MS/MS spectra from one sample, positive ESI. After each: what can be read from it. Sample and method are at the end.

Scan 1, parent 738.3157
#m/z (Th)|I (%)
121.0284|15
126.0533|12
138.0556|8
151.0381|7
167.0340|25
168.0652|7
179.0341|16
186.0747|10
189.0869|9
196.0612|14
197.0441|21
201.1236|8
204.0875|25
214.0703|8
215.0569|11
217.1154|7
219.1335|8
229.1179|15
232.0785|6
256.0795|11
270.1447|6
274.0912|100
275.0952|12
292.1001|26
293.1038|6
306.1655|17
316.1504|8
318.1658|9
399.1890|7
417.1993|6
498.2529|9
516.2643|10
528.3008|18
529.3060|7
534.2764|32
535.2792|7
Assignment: No annotation. RT = 1.5 min

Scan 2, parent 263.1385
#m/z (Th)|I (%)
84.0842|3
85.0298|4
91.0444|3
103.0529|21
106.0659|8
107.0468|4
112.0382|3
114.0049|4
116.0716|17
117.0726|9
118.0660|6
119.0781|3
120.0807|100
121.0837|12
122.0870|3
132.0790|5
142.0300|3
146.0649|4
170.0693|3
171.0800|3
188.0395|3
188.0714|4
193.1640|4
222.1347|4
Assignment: C14H19N2O3+; most likely C14H18N2O3 as [M+H]+. No structure assigned. Class: Carboxylic acids and derivatives. RT = 1.8 min.
Assigned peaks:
- 106.0659 C7H8N+
- 120.0807 C8H10N+

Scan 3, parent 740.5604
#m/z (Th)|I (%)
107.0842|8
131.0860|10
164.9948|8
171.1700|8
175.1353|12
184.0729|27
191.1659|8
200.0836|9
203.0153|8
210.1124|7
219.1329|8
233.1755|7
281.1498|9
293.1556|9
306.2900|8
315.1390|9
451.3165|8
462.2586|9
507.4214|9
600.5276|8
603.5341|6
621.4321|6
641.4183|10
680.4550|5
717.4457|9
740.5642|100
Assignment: Level 3: PC O-34:4 | C42H78NO7P | [M+H]+. RT = 7.3 min.
Assigned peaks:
- 131.0860 C10H11+
- 164.9948 C4H6O5P+
- 175.1353 C12H17N+•
- 184.0729 C5H15NO4P+
- 191.1659 C13H21N+•
- 210.1124 C11H16NO3+
- 233.1755 C12H25O4+
- 281.1498 C12H26O5P+
- 451.3165 C23H48O6P+
- 462.2586 C22H41NO7P+
- 603.5341 C39H71O4+
- 740.5642 C42H79NO7P+ precursor

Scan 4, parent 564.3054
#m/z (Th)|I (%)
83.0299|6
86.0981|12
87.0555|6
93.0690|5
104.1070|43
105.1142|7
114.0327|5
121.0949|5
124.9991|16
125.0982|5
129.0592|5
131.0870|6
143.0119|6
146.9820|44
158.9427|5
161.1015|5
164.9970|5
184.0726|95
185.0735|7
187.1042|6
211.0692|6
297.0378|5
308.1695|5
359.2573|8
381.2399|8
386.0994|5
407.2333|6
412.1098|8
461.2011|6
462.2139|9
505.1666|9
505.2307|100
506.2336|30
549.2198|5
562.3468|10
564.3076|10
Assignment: The ion is C28H48NNaO7P+. Class: Glycerophospholipids. RT = 3.1 min.
Assigned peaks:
- 93.0690 C7H9+
- 104.1070 C5H14NO+
- 146.9820 C2H5NaO4P+
- 359.2573 C23H35O3+
- 505.2307 C25H39NaO7P+ loss of C3H9N
- 564.3076 C28H48NNaO7P+ precursor

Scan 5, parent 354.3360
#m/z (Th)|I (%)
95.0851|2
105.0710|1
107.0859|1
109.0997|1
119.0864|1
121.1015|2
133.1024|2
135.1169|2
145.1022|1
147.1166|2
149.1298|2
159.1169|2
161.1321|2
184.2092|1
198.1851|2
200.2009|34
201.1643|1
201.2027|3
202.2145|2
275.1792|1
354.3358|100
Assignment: The ion is C22H44NO2+. RT = 2.5 min.
Assigned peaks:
- 95.0851 C7H11+
- 107.0859 C8H11+
- 121.1015 C9H13+
- 135.1169 C10H15+
- 147.1166 C11H15+
- 159.1169 C12H15+
- 161.1321 C12H17+
- 198.1851 C12H24NO+
- 200.2009 C12H26NO+
- 354.3358 C22H44NO2+ precursor

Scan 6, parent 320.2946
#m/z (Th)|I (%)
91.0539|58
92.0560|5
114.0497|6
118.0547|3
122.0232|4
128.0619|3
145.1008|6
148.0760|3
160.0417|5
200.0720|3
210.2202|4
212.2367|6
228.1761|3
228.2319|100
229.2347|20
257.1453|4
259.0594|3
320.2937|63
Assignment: The ion is C21H38NO+. Class: Benzene and substituted derivatives. RT = 2.5 min.
Structure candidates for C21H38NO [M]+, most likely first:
- benzyl-(2-hydroxydodecyl)-dimethylazanium, CCCCCCCCCCC(O)C[N+](C)(C)Cc1ccccc1 (0.15)
- not listed (0.85)
Assigned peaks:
- 91.0539 C7H7+
- 145.1008 C11H13+
- 212.2367 C14H30N+
- 228.2319 C14H30NO+ loss of C7H8
- 320.2937 C21H38NO+ precursor

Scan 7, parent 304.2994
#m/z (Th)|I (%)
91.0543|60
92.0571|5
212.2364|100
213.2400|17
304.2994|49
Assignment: Benzododecinium, CCCCCCCCCCCC[N+](C)(C)Cc1ccccc1 or a close isomer (C21H38N, [M]+). Class: Benzene and substituted derivatives. RT = 3.9 min.
Structure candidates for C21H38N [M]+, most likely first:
- Benzododecinium, CCCCCCCCCCCC[N+](C)(C)Cc1ccccc1 (0.97)
- not listed (0.03)
Assigned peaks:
- 91.0543 C7H7+
- 212.2364 C14H30N+ loss of C7H8
- 304.2994 C21H38N+ precursor

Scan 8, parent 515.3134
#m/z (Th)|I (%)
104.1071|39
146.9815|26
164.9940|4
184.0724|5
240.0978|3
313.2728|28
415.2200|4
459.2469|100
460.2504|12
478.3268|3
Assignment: No annotation. RT = 3.6 min

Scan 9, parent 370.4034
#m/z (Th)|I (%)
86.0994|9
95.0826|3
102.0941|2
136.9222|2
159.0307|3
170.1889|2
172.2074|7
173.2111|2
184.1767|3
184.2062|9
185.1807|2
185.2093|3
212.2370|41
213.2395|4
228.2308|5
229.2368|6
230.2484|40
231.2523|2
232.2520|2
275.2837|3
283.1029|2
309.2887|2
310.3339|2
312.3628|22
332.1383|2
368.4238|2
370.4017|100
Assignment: C24H52NO+; most likely C24H52NO as [M]+. No structure assigned. Class: Organonitrogen compounds. RT = 5.3 min.
Structure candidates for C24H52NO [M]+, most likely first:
- CCCCCCCCCC[N+](C)(CCCCCCCCCC)CC(C)O (in silico) (0.20)
- didecyl-(3-hydroxypropyl)-methylazanium, CCCCCCCCCC[N+](C)(CCCO)CCCCCCCCCC (0.11)
- not listed (0.69)
Assigned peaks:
- 184.2062 C12H26N+
- 212.2370 C14H30N+
- 228.2308 C14H30NO+
- 230.2484 C14H32NO+
- 312.3628 C21H46N+ loss of C3H6O
- 370.4017 C24H52NO+ precursor

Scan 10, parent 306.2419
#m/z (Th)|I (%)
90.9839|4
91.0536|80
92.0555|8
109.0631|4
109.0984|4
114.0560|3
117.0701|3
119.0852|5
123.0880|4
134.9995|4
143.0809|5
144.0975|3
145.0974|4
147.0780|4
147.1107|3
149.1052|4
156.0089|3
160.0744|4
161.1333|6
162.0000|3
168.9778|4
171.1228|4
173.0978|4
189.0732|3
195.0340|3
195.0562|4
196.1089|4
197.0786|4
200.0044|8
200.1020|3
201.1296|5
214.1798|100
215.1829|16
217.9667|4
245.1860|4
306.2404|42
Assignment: The ion is C19H32NO2+. RT = 2.3 min.
Assigned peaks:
- 91.0536 C7H7+
- 119.0852 C9H11+
- 214.1798 C12H24NO2+ loss of C7H8
- 306.2404 C19H32NO2+ precursor

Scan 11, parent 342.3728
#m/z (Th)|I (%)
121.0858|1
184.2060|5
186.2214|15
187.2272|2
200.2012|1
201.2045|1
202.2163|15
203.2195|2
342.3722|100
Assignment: C22H48NO+; most likely C22H48NO as [M]+. No structure assigned. RT = 3.3 min.
Structure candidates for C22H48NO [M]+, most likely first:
- CCCCCCCCCC[N+](C)(C)CCCCCCCCCCO (in silico) (0.21)
- not listed (0.79)
Assigned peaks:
- 184.2060 C12H26N+
- 186.2214 C12H28N+
- 200.2012 C12H26NO+
- 202.2163 C12H28NO+
- 342.3722 C22H48NO+ precursor

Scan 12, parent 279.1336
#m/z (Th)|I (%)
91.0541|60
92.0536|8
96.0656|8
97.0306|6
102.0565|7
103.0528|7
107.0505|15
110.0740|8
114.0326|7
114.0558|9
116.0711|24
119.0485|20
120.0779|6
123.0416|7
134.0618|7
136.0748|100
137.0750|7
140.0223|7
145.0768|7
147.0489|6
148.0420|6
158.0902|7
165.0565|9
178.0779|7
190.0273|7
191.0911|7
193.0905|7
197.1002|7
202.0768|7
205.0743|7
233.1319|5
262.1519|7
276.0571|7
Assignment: C14H19N2O4+; most likely C14H18N2O4 as [M+H]+. No structure assigned. Class: Carboxylic acids and derivatives. RT = 0.8 min.
Assigned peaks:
- 91.0541 C7H7+
- 116.0711 C5H10NO2+
- 119.0485 C8H7O+
- 136.0748 C8H10NO+

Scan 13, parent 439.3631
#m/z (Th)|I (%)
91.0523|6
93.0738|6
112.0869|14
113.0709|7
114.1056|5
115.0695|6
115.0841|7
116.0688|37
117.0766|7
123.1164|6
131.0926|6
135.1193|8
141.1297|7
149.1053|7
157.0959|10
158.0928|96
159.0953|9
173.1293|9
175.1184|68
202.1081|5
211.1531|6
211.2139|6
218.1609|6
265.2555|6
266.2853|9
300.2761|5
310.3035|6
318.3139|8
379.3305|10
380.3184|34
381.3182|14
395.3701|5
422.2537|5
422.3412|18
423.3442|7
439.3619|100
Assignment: C24H47N4O3+; most likely C24H46N4O3 as [M+H]+. No structure assigned. Class: Carboxylic acids and derivatives. RT = 3.9 min.
Assigned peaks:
- 112.0869 C5H10N3+
- 113.0709 C5H9N2O+
- 123.1164 C9H15+
- 131.0926 C4H11N4O+
- 157.0959 C7H13N2O2+
- 158.0928 C6H12N3O2+
- 175.1184 C6H15N4O2+
- 266.2853 C18H36N+
- 318.3139 C22H40N+
- 379.3305 C23H43N2O2+ loss of CH4N2O
- 439.3619 C24H47N4O3+ precursor

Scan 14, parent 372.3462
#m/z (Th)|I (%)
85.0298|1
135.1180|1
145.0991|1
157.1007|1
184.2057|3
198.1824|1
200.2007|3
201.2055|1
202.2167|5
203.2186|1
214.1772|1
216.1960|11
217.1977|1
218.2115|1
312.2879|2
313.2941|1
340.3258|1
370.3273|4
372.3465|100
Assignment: The ion is C22H46NO3+. RT = 2.2 min.
Assigned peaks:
- 184.2057 C12H26N+
- 200.2007 C12H26NO+
- 202.2167 C12H28NO+
- 216.1960 C12H26NO2+
- 218.2115 C12H28NO2+
- 312.2879 C19H38NO2+ loss of C3H8O
- 372.3465 C22H46NO3+ precursor

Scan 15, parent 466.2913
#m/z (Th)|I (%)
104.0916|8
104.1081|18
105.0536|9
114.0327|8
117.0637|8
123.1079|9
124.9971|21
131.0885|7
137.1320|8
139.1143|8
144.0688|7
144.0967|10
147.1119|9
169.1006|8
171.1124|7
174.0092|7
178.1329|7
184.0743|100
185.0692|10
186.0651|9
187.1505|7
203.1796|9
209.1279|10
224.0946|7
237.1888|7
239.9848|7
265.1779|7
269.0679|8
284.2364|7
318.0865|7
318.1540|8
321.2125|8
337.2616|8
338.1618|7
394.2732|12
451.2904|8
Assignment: LPC 14:1, C22H44NO7P, [M+H]+; lysophosphatidylcholine by its class-specific fragments. RT = 2.8 min.
Assigned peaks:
- 105.0536 C4H9O3+
- 137.1320 C10H17+
- 169.1006 C13H13+
- 184.0743 C12H10NO+
- 203.1796 C15H23+
- 284.2364 C20H30N+
- 394.2732 C19H41NO5P+ loss of C3H4O2

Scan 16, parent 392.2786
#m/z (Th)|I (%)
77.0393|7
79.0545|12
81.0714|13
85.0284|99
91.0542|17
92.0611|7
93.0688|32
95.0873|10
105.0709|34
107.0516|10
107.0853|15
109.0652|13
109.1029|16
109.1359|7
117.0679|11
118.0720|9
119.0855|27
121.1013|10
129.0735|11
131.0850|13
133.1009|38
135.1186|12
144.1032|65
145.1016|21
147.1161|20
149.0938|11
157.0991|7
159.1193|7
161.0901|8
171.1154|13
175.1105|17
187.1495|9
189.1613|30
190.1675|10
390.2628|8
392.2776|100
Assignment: The ion is C23H38NO4+. RT = 3.0 min.
Assigned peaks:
- 77.0393 C6H5+
- 79.0545 C6H7+
- 85.0284 C4H5O2+
- 91.0542 C7H7+
- 93.0688 C7H9+
- 107.0853 C8H11+
- 109.0652 C7H9O+
- 119.0855 C9H11+
- 121.1013 C9H13+
- 131.0850 C10H11+
- 133.1009 C10H13+
- 145.1016 C11H13+
- 147.1161 C11H15+
- 171.1154 C13H15+
- 175.1105 C12H15O+
- 392.2776 C23H38NO4+ precursor

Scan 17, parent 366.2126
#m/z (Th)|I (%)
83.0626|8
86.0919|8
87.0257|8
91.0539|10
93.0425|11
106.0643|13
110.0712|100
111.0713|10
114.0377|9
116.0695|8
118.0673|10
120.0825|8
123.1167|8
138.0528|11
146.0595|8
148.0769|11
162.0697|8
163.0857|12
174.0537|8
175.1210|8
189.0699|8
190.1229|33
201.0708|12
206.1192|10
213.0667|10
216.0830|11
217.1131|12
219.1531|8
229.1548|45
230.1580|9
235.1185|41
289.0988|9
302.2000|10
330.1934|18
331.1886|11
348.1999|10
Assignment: C17H28N5O4+; most likely C17H27N5O4 as [M+H]+. No structure assigned. RT = 1.8 min.
Structure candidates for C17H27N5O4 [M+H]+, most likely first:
- CC(C)CC(NC(=O)C1CCCN1C(=O)C(N)Cc1cnc[nH]1)C(=O)O (0.10)
- CCC(C)C(NC(=O)C1CCCN1C(=O)C(N)Cc1cnc[nH]1)C(=O)O (0.04)
- not listed (0.86)
Assigned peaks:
- 91.0539 C7H7+
- 106.0643 C7H8N+
- 110.0712 C5H8N3+
- 116.0695 C5H10NO2+
- 123.1167 C9H15+
- 138.0528 C5H6N4O+•
- 146.0595 C9H8NO+
- 163.0857 C9H11N2O+
- 174.0537 C10H8NO2+
- 190.1229 C12H16NO+
- 229.1548 C11H21N2O3+
- 235.1185 C11H15N4O2+
- 330.1934 C17H24N5O2+ loss of 2 H2O

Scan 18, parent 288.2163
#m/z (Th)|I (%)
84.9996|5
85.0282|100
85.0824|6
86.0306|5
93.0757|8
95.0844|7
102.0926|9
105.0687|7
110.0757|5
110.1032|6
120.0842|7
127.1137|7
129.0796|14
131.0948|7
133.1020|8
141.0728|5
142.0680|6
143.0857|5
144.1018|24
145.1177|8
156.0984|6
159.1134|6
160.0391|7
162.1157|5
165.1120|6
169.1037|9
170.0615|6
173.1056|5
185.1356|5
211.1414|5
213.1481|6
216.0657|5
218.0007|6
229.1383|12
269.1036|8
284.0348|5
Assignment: The ion is C15H30NO4+. Class: Fatty Acyls. RT = 2.3 min.
Assigned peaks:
- 85.0282 C4H5O2+
- 95.0844 C7H11+
- 105.0687 C8H9+
- 143.0857 C11H11+
- 144.1018 C7H14NO2+
- 165.1120 C7H17O4+
- 213.1481 C12H21O3+ loss of C3H9NO

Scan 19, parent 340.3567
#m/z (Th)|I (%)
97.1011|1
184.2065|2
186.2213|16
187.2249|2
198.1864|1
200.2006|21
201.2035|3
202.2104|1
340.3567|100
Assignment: C22H46NO+; most likely C22H46NO as [M]+. No structure assigned. RT = 3.5 min.
Structure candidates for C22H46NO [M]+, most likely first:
- CCCCCCCCCC[N+](C)(C)CCCCCCCCC(C)=O (in silico) (0.21)
- not listed (0.79)
Assigned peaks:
- 184.2065 C12H26N+
- 186.2213 C12H28N+
- 200.2006 C12H26NO+
- 340.3567 C22H46NO+ precursor

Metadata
Sample origin: Mus musculus
Mass spectrometer: impact
Genotype: ApoE knockout
Material: feces
Study: ApoE-Knockout Mice Hypoxia Antibiotics
Accession: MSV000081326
